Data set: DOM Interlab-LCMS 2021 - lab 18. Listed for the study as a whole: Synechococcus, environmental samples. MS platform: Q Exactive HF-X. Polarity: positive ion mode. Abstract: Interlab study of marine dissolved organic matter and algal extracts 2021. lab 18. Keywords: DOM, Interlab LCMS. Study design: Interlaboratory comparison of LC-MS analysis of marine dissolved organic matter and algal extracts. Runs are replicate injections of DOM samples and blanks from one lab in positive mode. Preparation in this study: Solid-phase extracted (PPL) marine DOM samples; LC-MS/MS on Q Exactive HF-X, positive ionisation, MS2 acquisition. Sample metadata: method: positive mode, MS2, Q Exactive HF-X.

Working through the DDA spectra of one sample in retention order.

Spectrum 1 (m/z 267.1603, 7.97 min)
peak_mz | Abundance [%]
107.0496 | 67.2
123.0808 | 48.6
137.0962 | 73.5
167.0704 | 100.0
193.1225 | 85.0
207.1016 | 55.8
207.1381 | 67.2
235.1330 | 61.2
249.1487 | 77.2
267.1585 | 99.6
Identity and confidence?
Composition C15H23O4+; not identified further.
Annotated peaks: 267.1585 C15H23O4+ precursor | 249.1487 C15H21O3+ loss of H2O | 235.1330 C14H19O3+ loss of CH4O | 207.1381 C13H19O2+ loss of C2H4O2 | 207.1016 C12H15O3+ loss of C3H8O | 193.1225 C12H17O2+ loss of C3H6O2 | 167.0704 C9H11O3+ loss of C6H12O | 137.0962 C9H13O+ loss of C6H10O3 | 123.0808 C8H11O+ loss of C7H12O3 | 107.0496 C7H7O+ loss of C8H16O3

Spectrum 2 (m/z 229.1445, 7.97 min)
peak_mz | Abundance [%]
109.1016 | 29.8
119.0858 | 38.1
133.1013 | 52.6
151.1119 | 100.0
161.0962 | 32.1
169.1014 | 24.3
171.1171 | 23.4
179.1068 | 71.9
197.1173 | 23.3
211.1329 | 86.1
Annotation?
Composition C12H21O4+; not identified further.
Annotated peaks: 211.1329 C12H19O3+ loss of H2O | 197.1173 C11H17O3+ loss of CH4O | 179.1068 C11H15O2+ loss of CH6O2 | 161.0962 C11H13O+ loss of CH8O3 | 151.1119 C10H15O+ loss of C2H6O3 | 133.1013 C10H13+ loss of C2H8O4 | 119.0858 C9H11+ loss of C3H10O4 | 109.1016 C8H13+ loss of C4H8O4

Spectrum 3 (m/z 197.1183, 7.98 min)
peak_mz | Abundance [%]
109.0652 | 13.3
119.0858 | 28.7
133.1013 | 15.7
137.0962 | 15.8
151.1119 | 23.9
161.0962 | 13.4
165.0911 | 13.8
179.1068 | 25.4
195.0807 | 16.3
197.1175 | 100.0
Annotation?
Composition C11H17O3+; not identified further.
Annotated peaks: 197.1175 C11H17O3+ precursor | 179.1068 C11H15O2+ loss of H2O | 165.0911 C10H13O2+ loss of CH4O | 161.0962 C11H13O+ loss of 2 H2O | 151.1119 C10H15O+ loss of CH2O2 | 137.0962 C9H13O+ loss of C2H4O2 | 133.1013 C10H13+ loss of CH2O2 + H2O | 119.0858 C9H11+ loss of C2H6O3 | 109.0652 C7H9O+ loss of C4H8O2

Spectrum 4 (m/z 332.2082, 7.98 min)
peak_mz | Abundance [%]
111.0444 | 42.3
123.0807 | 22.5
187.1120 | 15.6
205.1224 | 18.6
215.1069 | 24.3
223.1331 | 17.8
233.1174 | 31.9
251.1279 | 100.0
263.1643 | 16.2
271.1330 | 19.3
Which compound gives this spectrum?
Likely formula C16H26O6 ([M+NH4]+, ion C16H30NO6+).
Annotated peaks: 251.1279 C14H19O4+ loss of C2H11NO2 | 233.1174 C14H17O3+ loss of C2H13NO3 | 223.1331 C13H19O3+ loss of C3H11NO3 | 215.1069 C14H15O2+ loss of C2H15NO4 | 205.1224 C13H17O2+ loss of C3H13NO4 | 187.1120 C13H15O+ loss of C3H15NO5 | 123.0807 C8H11O+ | 111.0444 C6H7O2+

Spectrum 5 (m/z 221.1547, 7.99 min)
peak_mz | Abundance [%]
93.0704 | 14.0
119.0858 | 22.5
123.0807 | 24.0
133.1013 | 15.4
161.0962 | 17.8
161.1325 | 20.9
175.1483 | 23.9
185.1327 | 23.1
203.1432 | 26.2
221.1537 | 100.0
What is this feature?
Composition C14H21O2+; not identified further.
Annotated peaks: 221.1537 C14H21O2+ precursor | 203.1432 C14H19O+ loss of H2O | 185.1327 C14H17+ loss of 2 H2O | 175.1483 C13H19+ loss of CH2O2 | 161.1325 C12H17+ loss of C2H4O2 | 161.0962 C11H13O+ loss of C3H8O | 133.1013 C10H13+ loss of C4H8O2 | 123.0807 C8H11O+ loss of C6H10O | 119.0858 C9H11+ loss of C5H10O2 | 93.0704 C7H9+ loss of C7H12O2

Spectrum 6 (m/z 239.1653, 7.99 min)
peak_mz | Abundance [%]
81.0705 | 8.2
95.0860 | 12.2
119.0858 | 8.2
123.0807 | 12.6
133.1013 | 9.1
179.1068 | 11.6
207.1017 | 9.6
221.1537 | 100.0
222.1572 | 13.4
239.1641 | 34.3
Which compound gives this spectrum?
Composition C14H23O3+; not identified further.
Annotated peaks: 239.1641 C14H23O3+ precursor | 221.1537 C14H21O2+ loss of H2O | 179.1068 C11H15O2+ loss of C3H8O | 133.1013 C10H13+ loss of C4H10O3 | 123.0807 C8H11O+ loss of C6H12O2 | 119.0858 C9H11+ loss of C5H12O3 | 95.0860 C7H11+ loss of C7H12O3 | 81.0705 C6H9+ loss of C8H14O3

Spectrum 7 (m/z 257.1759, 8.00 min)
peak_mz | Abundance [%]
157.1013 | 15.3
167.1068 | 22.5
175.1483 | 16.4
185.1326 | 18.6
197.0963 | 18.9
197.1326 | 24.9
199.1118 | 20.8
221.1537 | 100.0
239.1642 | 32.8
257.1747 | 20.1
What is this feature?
Likely formula C14H24O4 ([M+H]+, ion C14H25O4+).
Annotated peaks: 257.1747 C14H25O4+ precursor | 239.1642 C14H23O3+ loss of H2O | 221.1537 C14H21O2+ loss of 2 H2O | 185.1326 C14H17+ loss of H8O4 | 175.1483 C13H19+ loss of CH6O4 | 167.1068 C10H15O2+ loss of C4H10O2 | 157.1013 C12H13+ loss of C2H12O4

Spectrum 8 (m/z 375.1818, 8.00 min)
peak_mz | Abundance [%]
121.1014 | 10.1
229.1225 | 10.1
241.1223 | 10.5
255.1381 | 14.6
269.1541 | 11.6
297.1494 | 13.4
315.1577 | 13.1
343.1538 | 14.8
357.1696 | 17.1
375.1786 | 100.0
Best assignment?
Unassigned.
